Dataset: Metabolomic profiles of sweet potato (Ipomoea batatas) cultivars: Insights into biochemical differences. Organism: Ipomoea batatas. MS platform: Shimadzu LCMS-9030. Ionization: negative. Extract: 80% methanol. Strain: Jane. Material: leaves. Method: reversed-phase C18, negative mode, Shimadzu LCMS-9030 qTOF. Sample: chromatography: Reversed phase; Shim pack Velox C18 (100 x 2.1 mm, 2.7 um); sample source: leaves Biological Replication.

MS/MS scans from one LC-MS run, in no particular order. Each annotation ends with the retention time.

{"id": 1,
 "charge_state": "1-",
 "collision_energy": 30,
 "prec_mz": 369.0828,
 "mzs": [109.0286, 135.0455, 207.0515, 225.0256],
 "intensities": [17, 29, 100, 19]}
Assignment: C16H17O10-; most likely C16H18O10 as [M-H]-. No structure assigned. Observed at 3.7 min.
Possible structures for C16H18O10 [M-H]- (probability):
O=C(C=Cc1ccc(O)c(O)c1)OC1CC(O)(C(=O)O)C(O)C(O)C1O, p=0.22
O=C(C=Cc1ccc(O)c(O)c1)OC1C(O)C(O)CC(O)(C(=O)O)C1O (in silico), p=0.07
not listed, p=0.71
Peak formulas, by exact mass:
109.0286 C6H5O2-
135.0455 C8H7O2-
207.0515 C7H11O7-
225.0256 C6H9O9-

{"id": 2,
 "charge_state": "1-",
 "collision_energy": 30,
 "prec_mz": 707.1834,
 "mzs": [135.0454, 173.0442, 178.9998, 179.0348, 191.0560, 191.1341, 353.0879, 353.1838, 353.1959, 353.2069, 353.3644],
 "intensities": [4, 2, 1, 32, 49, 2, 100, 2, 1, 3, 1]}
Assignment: Composition C32H35O18-; not identified further. Observed at 1.5 min.
Peak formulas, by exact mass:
179.0348 C9H7O4-
191.0560 C7H11O6-
353.0879 C16H17O9-

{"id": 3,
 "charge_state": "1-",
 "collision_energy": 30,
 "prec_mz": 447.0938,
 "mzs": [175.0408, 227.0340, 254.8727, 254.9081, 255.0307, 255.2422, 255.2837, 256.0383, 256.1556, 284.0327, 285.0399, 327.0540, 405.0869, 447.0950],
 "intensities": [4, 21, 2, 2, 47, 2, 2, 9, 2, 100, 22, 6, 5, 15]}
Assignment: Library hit: Kaempferol-3-O-glucoside; C21H20O11; [M-H]-; O=c1c(OC2OC(CO)C(O)C(O)C2O)c(-c2ccc(O)cc2)oc2cc(O)cc(O)c12. Isomers are not excluded. Compound class: Phenylpropanoids and polyketides > Flavonoids. Observed at 3.9 min.
Peak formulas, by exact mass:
227.0340 C13H7O4-
284.0327 C15H8O6-•
285.0399 C15H9O6-
447.0950 precursor

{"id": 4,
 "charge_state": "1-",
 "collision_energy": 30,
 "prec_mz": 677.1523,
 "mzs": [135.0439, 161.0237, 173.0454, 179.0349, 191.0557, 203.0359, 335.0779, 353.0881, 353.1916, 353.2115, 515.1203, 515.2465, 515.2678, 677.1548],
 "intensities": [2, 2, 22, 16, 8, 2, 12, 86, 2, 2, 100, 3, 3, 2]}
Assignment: Putatively 3,4,5-tricaffeoylquinic acid (C34H30O15, [M-H]-): O=C(C=Cc1ccc(O)c(O)c1)OC1CC(O)(C(=O)O)CC(OC(=O)C=Cc2ccc(O)c(O)c2)C1OC(=O)C=Cc1ccc(O)c(O)c1 Stereochemistry is not determined. Compound class: Organic oxygen compounds > Organooxygen compounds. Observed at 4.1 min.
Peak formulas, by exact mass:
161.0237 C9H5O3-
173.0454 C7H9O5-
179.0349 C9H7O4- caffeate
335.0779 C16H15O8-
353.0881 C16H17O9-
515.1203 C25H23O12-
677.1548 precursor

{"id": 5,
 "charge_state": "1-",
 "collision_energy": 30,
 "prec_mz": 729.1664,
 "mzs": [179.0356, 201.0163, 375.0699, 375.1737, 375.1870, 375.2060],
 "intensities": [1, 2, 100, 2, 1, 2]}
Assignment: Composition C32H34NaO18-; not identified further. Another ion of the same compound would help confirm this. Observed at 1.5 min.
